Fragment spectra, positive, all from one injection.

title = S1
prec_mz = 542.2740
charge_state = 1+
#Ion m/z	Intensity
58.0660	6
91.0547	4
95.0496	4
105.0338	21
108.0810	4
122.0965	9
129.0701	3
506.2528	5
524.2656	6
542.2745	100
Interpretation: Ion formula C30H40NO8+; adduct and structure open. Energy setting: 27.5.

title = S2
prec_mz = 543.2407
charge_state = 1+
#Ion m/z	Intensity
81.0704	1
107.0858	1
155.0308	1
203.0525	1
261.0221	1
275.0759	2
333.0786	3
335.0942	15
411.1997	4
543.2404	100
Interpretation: Ion C24H40NaO12+, likely [M+Na]+ of C24H40O12; structure open. Energy setting: 27.5.

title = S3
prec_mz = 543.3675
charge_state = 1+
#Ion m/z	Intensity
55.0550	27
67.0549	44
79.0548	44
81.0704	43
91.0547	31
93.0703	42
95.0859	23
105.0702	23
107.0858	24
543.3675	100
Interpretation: Ion formula C33H51O6+; adduct and structure open. Energy setting: 27.5.

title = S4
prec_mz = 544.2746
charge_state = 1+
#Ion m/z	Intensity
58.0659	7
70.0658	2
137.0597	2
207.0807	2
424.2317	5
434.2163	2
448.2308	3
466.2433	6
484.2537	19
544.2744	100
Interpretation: Ion formula probably C26H42NO11+. Energy setting: 27.5.

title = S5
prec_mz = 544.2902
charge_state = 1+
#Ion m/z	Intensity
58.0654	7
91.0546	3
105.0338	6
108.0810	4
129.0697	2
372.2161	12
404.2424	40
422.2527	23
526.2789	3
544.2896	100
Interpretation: Ion C30H42NO8+, likely [M+H]+ of C30H41NO8; structure open. Class: Prenol lipids. Energy setting: 27.5.
Ranked candidates for C30H41NO8 [M+H]+: CCN1CC2(COC(=O)c3ccccc3)CCC(O)C34C5CC6C(OC)CC(OC)(C5C6O)C(O)(C(O)C23)C14 (0.07); CCN1CC2(CO)CCC(O)C34C5CC6C(OC)CC(O)(C5C6OC(=O)c5ccccc5)C(O)(C(OC)C23)C14 (0.04); other (0.89)

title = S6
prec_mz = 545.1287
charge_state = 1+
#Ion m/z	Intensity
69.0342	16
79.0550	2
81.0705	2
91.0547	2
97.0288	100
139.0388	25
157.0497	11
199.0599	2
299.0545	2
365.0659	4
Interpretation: Ion C26H25O13+, likely [M+H]+ of C26H24O13; structure open. Energy setting: 27.5.

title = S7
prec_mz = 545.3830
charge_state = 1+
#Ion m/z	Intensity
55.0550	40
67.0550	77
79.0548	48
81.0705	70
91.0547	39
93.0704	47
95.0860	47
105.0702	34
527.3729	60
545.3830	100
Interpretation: Ion formula C33H53O6+; adduct and structure open. Energy setting: 27.5.

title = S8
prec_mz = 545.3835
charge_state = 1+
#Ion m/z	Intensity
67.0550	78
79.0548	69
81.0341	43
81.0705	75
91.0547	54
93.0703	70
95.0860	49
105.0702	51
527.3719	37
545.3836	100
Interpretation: Ion formula C33H53O6+; adduct and structure open. Energy setting: 27.5.

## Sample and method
Organism listed for the study: Aconitum carmichaelii
Mass spectrometer: Q Exactive
Project: Reference metabolome of Aconitum carmichaelii, several tissues, redundant spectra removed
